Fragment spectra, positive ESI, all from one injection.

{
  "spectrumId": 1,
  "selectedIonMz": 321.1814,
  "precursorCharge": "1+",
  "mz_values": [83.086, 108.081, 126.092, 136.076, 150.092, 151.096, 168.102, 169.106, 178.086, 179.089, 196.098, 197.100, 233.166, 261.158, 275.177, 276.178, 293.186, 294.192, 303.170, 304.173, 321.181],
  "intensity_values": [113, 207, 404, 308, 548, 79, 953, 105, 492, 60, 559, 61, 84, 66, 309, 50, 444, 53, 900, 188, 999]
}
Likely formula C17H24N2O4 ([M+H]+, ion C17H25N2O4+). Confidence 0.91. Observed at 3.5 min.
Assigned peaks: 83.086 C6H11+; 108.081 C7H10N+; 126.092 C7H12NO+; 136.076 C8H10NO+; 168.102 C9H14NO2+; 178.086 C10H12NO2+; 196.098 C10H14NO3+; 233.166 C14H21N2O+ loss of C3H4O3; 261.158 C15H21N2O2+ loss of C2H4O2; 275.177 C16H23N2O2+ loss of CH2O2; 293.186 C16H25N2O3+ loss of CO; 303.170 C17H23N2O3+ loss of H2O; 321.181 precursor

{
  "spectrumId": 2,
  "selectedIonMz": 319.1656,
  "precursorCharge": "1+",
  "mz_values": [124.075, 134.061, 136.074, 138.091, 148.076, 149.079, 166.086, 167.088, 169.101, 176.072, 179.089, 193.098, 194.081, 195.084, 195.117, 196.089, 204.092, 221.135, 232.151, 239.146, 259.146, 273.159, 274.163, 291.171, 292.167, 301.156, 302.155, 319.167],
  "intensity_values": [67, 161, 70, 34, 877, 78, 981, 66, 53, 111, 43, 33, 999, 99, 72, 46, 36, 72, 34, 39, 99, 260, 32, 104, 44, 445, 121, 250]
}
Likely formula C17H22N2O4 ([M+H]+, ion C17H23N2O4+). Confidence 0.94. Observed at 3.3 min.
Assigned peaks: 124.075 C7H10NO+; 148.076 C9H10NO+; 166.086 C9H12NO2+; 169.101 C13H13+; 194.081 C10H12NO3+; 195.117 C15H15+; 273.159 C16H21N2O2+ loss of CH2O2; 291.171 C16H23N2O3+ loss of CO; 319.167 precursor

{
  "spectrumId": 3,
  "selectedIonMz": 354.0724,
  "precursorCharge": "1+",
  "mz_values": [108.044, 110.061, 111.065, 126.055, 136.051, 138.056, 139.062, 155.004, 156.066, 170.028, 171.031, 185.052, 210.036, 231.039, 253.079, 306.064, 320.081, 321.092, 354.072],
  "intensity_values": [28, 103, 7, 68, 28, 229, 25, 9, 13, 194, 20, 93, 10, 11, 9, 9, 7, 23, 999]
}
Level 2: 4'-O-Demethyl pantoprazole sulfide | C15H13F2N3O3S | [M+H]+ | COc1c(CSc2nc3ccc(OC(F)F)cc3[nH]2)[nH]ccc1=O. Observed at 3.4 min.
Assigned peaks: 185.052 C8H7F2N2O+ (piece *c1nc2ccc(OC(F)F)cc2[nH]1); 321.092 C15H13F2N3O3+•; 354.072 precursor

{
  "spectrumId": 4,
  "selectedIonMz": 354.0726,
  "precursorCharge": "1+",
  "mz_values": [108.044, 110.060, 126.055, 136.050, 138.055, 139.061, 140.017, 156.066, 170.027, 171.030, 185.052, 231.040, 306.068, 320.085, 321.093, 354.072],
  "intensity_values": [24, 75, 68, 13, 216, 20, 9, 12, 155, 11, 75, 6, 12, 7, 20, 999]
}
[M+H]+, C15H13F2N3O3S, COc1c(CSc2nc3ccc(OC(F)F)cc3[nH]2)[nH]ccc1=O, 4'-O-Demethyl pantoprazole sulfide [level 2] Isomers are not excluded. Observed at 3.4 min.
Assigned peaks: 185.052 C8H7F2N2O+ (piece *c1nc2ccc(OC(F)F)cc2[nH]1); 231.040 C9H9F2N2OS+ (piece *CSc1nc2ccc(OC(F)F)cc2[nH]1); 306.068 C14H10F2N3O3+ loss of CH4S; 320.085 C15H12F2N3O3+ loss of H2S; 354.072 precursor

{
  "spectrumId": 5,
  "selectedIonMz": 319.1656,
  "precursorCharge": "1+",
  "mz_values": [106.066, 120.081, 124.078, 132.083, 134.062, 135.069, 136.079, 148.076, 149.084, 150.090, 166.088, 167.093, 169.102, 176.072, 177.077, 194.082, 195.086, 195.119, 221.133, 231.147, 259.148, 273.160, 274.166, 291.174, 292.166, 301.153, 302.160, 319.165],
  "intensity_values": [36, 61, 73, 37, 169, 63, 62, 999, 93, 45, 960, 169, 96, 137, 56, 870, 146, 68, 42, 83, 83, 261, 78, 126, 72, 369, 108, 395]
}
Likely formula C17H22N2O4 ([M+H]+, ion C17H23N2O4+). Confidence 0.95. Observed at 3.3 min.
Assigned peaks: 120.081 C8H10N+; 148.076 C9H10NO+; 150.090 C9H12NO+; 169.102 C13H13+; 194.082 C10H12NO3+; 231.147 C14H19N2O+ loss of C3H4O3; 273.160 C16H21N2O2+ loss of CH2O2; 301.153 C17H21N2O3+ loss of H2O; 319.165 precursor

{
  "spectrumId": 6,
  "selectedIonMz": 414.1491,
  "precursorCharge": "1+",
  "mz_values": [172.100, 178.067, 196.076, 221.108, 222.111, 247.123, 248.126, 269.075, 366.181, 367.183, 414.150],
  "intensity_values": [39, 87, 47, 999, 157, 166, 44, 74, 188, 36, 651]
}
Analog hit: Quetiapine Sulfoxide | [O-][S+]1c2ccccc2N=C(N2CCN(CCOCCO)CC2)c2ccccc21 | [M+H]+ | delta +13.9793 | +O -H2. So [M+H]+ of C21H23N3O4S. Reads as CH2 oxidized to a carbonyl. The formula is firmer than the structure. Observed at 3.1 min.
Assigned peaks: 221.108 C15H13N2+; 247.123 C17H15N2+; 269.075 C15H13N2OS+; 366.181 C21H24N3O3+ loss of OS; 414.150 precursor

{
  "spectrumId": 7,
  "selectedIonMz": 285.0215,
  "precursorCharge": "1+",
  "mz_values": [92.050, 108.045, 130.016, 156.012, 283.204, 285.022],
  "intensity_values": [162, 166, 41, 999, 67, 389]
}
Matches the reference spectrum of Sulfachloropyridazine. Formula C10H9ClN4O2S, ion [M+H]+, structure O=S(=O)(Nc1ccc(Cl)nn1)c1ccc(N)cc1. Alternative with the same formula: Sulfaclozine (Nc1ccc(S(=O)(=O)Nc2cncc(Cl)n2)cc1). Observed at 2.8 min.
Assigned peaks: 92.050 C6H6N+; 108.045 C6H6NO+; 130.016 C4H5ClN3+; 285.022 precursor

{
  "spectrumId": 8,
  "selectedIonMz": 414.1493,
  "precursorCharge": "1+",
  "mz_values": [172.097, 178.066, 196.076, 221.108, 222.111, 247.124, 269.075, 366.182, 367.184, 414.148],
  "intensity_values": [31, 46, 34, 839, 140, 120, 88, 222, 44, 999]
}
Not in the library, but it fragments like Quetiapine Sulfoxide ([O-][S+]1c2ccccc2N=C(N2CCN(CCOCCO)CC2)c2ccccc21) offset by +13.9793 = +O -H2. So [M+H]+ of C21H23N3O4S. Suggests CH2 oxidized to a carbonyl. The scaffold is a hypothesis. Observed at 3.1 min.
Assigned peaks: 172.097 C8H14NO3+; 221.108 C15H13N2+; 269.075 C15H13N2OS+; 366.182 C21H24N3O3+ loss of OS; 414.148 precursor

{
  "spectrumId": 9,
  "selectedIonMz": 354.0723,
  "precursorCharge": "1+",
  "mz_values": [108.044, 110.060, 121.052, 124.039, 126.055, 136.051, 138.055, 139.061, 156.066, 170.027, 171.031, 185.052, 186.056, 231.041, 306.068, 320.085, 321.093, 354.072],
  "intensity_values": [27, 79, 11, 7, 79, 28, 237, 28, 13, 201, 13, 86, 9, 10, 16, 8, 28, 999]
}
[M+H]+, C15H13F2N3O3S, c1(OC)c(CSc2nc3ccc(OC(F)F)cc3[nH]2)[nH]ccc1=O, 4'-O-Demethyl pantoprazole sulfide [level 2] A positional isomer or stereoisomer could give the same spectrum. Observed at 3.4 min.
Assigned peaks: 185.052 C8H7F2N2O+ (piece *c1nc2ccc(OC(F)F)cc2[nH]1); 231.041 C9H9F2N2OS+ (piece *CSc1nc2ccc(OC(F)F)cc2[nH]1); 306.068 C14H10F2N3O3+ loss of CH4S; 320.085 C15H12F2N3O3+ loss of H2S; 321.093 C15H13F2N3O3+•; 354.072 precursor

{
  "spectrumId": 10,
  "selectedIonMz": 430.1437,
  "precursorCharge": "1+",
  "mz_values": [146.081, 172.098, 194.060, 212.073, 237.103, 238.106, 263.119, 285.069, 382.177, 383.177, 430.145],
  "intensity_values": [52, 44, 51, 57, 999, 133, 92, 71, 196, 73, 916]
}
Likely formula C21H23N3O5S ([M+H]+, ion C21H24N3O5S+). Confidence 0.94. Observed at 2.5 min.
Possible structures for C21H23N3O5S [M+H]+ (probability): O=C(O)COCCN1CCN(C2=Nc3ccc(O)cc3S(=O)c3ccccc32)CC1 (in silico): 20%; other: 80%
Assigned peaks: 146.081 C6H12NO3+; 212.073 C10H14NO2S+; 237.103 C15H13N2O+; 263.119 C14H19N2OS+; 285.069 C15H13N2O2S+; 382.177 C21H24N3O4+ loss of OS; 430.145 precursor

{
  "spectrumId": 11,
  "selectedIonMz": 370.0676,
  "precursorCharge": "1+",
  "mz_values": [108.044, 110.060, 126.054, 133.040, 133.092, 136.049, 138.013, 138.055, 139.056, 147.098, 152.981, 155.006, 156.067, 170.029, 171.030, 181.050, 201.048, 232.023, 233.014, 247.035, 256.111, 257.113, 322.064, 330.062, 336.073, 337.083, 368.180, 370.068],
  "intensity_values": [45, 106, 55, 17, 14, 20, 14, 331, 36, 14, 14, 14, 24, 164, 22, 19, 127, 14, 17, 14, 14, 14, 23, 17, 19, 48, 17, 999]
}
Likely formula C15H13F2N3O4S ([M+H]+, ion C15H14F2N3O4S+). Likely class: Benzimidazoles. Confidence 0.93. Observed at 2.7 min.
Possible structures for C15H13F2N3O4S [M+H]+ (probability): COc1c(CS(=O)c2nc3ccc(OC(F)F)cc3[nH]2)[nH]ccc1=O: 30%; COc1c(CSc2nc3cc(O)c(OC(F)F)cc3[nH]2)[nH]ccc1=O (in silico): 3%; other: 67%
Assigned peaks: 108.044 C6H6NO+; 126.054 C6H8NO2+; 152.981 C4H3F2O2S+; 155.006 C6H4FN2S+; 170.029 C4H9FNO3S+; 181.050 C9H9O4+; 322.064 C14H10F2N3O4+ loss of CH4S; 370.068 precursor

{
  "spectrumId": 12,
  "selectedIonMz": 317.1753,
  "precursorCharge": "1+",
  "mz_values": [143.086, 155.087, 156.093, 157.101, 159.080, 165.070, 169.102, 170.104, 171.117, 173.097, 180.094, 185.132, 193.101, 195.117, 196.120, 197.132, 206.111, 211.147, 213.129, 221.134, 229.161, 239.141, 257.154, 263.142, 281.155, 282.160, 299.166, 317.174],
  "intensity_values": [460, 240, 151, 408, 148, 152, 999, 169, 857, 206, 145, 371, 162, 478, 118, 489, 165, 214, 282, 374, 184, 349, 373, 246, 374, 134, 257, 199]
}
Ion formula C19H25O4+; adduct and structure open. Confidence 0.99. Observed at 3.2 min.
Possible structures (probability): Cc1ccc2c(c1)C=CC(CO)C2CCC1CC(O)CC(=O)O1 as [M+H]+: 9%; Cc1ccc2c(c1C=CC1CC(O)CC(=O)O1)C(O)CC(C)C2 as [M+H]+ (in silico): 9%; CC1C=Cc2cc(CO)ccc2C1CCC(O)CC(O)CC(=O)O as [M+H-H2O]+: 5%; other: 77%
Assigned peaks: 143.086 C11H11+; 156.093 C12H12+•; 157.101 C12H13+; 159.080 C11H11O+; 165.070 C13H9+; 169.102 C13H13+; 171.117 C13H15+; 185.132 C14H17+; 195.117 C15H15+; 197.132 C15H17+; 211.147 C16H19+; 257.154 C17H21O2+ loss of C2H4O2; 263.142 C19H19O+ loss of 3 H2O; 281.155 C19H21O2+ loss of 2 H2O; 317.174 precursor

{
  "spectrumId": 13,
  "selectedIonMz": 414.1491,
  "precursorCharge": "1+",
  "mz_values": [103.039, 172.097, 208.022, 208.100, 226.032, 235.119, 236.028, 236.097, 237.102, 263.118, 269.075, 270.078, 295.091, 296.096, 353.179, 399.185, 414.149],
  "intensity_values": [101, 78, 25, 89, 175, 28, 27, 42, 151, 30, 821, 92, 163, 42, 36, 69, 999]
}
Likely formula C21H23N3O4S ([M+H]+, ion C21H24N3O4S+). Likely class: Benzothiazepines. Confidence 0.95. Observed at 2.5 min.
Possible structures for C21H23N3O4S [M+H]+ (probability): O=C(O)COCCN1CCN(C2=Nc3ccc(O)cc3Sc3ccccc32)CC1 (in silico): 17%; other: 83%
Assigned peaks: 103.039 C4H7O3+; 172.097 C8H14NO3+; 226.032 C13H8NOS+; 237.102 C15H13N2O+; 269.075 C15H13N2OS+; 295.091 C17H15N2OS+; 414.149 precursor

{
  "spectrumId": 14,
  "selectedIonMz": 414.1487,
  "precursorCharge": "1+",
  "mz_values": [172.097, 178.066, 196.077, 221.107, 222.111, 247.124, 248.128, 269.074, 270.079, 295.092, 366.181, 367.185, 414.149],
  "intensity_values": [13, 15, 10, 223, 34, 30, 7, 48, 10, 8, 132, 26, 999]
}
Level 3: related to the [M+H]+ ion of Quetiapine Sulfoxide, [O-][S+]1c2ccccc2N=C(N2CCN(CCOCCO)CC2)c2ccccc21, with +O -H2 (+13.9793 Da). Likely C21H23N3O4S, observed as [M+H]+. Probably CH2 oxidized to a carbonyl; the site is not known. The link is tentative. Observed at 3.1 min.
Assigned peaks: 172.097 C8H14NO3+; 221.107 C15H13N2+; 247.124 C17H15N2+; 269.074 C15H13N2OS+; 366.181 C21H24N3O3+ loss of OS; 414.149 precursor

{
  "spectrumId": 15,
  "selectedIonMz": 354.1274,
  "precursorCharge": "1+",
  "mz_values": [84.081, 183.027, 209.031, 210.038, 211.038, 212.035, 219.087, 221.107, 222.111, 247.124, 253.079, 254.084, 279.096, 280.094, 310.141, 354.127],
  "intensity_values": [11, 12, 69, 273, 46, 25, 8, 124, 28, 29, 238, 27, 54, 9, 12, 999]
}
Likely formula C19H19N3O2S ([M+H]+, ion C19H20N3O2S+). Confidence 0.99. Observed at 3.3 min.
Possible structures for C19H19N3O2S [M+H]+ (probability): O=C(O)CN1CCN(C2=Nc3ccccc3Sc3ccccc32)CC1 (in silico): 21%; other: 79%
Assigned peaks: 84.081 C5H10N+; 210.038 C13H8NS+; 221.107 C15H13N2+; 247.124 C17H15N2+; 253.079 C15H13N2S+; 279.096 C17H15N2S+ loss of C2H5NO2; 354.127 precursor

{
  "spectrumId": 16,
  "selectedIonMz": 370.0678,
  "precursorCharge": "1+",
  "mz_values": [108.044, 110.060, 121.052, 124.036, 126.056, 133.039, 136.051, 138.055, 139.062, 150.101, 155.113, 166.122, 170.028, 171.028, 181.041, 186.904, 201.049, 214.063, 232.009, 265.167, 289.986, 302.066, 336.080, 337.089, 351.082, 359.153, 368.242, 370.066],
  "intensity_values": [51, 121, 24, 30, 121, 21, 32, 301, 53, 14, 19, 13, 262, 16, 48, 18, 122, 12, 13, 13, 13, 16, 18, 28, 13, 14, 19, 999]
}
Likely formula C15H13F2N3O4S ([M+H]+, ion C15H14F2N3O4S+). Likely class: Benzimidazoles. Confidence 0.93. Observed at 2.7 min.
Possible structures for C15H13F2N3O4S [M+H]+ (probability): COc1c(CS(=O)c2nc3ccc(OC(F)F)cc3[nH]2)[nH]ccc1=O: 30%; COc1c(CSc2nc3cc(O)c(OC(F)F)cc3[nH]2)[nH]ccc1=O (in silico): 3%; other: 67%
Assigned peaks: 108.044 C6H6NO+; 126.056 C3H9FNO3+; 133.039 C7H5N2O+; 139.062 C7H9NO2+•; 302.066 C13H14F2NO3S+ loss of C2N2O; 336.080 C15H12F2N3O4+ loss of H2S; 370.066 precursor

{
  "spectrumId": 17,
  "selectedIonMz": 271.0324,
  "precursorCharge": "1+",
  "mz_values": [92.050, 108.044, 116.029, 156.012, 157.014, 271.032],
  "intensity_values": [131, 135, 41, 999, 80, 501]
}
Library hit: sulfamethizole; C9H10N4O2S2; [M+H]+; O=S(=O)(Nc1nnc(C)s1)c1ccc(N)cc1. Observed at 2.5 min.
Assigned peaks: 92.050 C6H6N+ (piece *c1ccc(N)cc1); 108.044 C6H6NO+; 156.012 C6H6NO2S+ (piece *S(=O)(=O)c1ccc(N)cc1); 271.032 precursor

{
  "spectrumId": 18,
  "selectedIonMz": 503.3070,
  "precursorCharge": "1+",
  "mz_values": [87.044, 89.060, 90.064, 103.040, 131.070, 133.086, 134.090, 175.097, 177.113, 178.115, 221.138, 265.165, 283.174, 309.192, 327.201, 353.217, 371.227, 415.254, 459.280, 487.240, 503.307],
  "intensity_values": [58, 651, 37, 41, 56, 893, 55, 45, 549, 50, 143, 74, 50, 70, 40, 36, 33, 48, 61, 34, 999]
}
C22H46O12, seen as [M+H]+. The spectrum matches undecaethylene glycol, OCCOCCOCCOCCOCCOCCOCCOCCOCCOCCOCCO (MSI level 2). Observed at 2.8 min.
Assigned peaks: 87.044 C4H7O2+; 89.060 C4H9O2+ (piece *CCOCCO); 131.070 C6H11O3+; 175.097 C8H15O4+; 177.113 C8H17O4+ (piece *CCOCCOCCOCCO); 221.138 C10H21O5+ (piece *CCOCCOCCOCCOCCO); 265.165 C12H25O6+ (piece *CCOCCOCCOCCOCCOCCO); 283.174 C12H27O7+ (piece *OCCOCCOCCOCCOCCOCCO); 327.201 C14H31O8+ (piece *OCCOCCOCCOCCOCCOCCOCCO); 503.307 precursor

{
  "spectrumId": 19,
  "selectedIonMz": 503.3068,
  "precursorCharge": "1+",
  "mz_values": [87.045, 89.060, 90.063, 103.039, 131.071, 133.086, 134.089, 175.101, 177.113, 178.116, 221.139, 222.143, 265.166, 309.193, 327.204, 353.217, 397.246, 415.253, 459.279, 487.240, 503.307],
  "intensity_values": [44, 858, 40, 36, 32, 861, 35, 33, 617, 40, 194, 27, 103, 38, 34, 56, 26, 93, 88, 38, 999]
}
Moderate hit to undecaethylene glycol, OCCOCCOCCOCCOCCOCCOCCOCCOCCOCCOCCO; C22H46O12 as [M+H]+. The formula is firmer than the structure. Observed at 2.8 min.
Assigned peaks: 89.060 C4H9O2+; 131.071 C6H11O3+; 177.113 C8H17O4+; 221.139 C10H21O5+; 503.307 precursor

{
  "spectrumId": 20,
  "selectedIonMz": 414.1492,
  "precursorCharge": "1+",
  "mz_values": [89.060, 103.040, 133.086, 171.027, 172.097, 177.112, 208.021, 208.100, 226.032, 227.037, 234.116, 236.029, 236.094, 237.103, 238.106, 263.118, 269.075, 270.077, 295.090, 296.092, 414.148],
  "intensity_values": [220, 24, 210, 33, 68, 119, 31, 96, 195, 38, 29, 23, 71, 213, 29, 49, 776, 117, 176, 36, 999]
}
Likely formula C21H23N3O4S ([M+H]+, ion C21H24N3O4S+). Confidence 0.93. Observed at 2.6 min.
Possible structures for C21H23N3O4S [M+H]+ (probability): O=C(O)COCCN1CCN(C2=Nc3ccc(O)cc3Sc3ccccc32)CC1 (in silico): 17%; other: 83%
Assigned peaks: 172.097 C8H14NO3+; 226.032 C13H8NOS+; 236.094 C9H18NO4S+; 237.103 C15H13N2O+; 263.118 C17H15N2O+; 269.075 C15H13N2OS+; 295.090 C17H15N2OS+; 414.148 precursor

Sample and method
Organism or sample type: Homo sapiens
Instrument: maXis
Study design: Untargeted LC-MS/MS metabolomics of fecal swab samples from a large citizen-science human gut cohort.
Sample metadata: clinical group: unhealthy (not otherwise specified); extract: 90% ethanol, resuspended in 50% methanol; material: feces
Title: AmericanGut3K dataset
Tags: Fecal
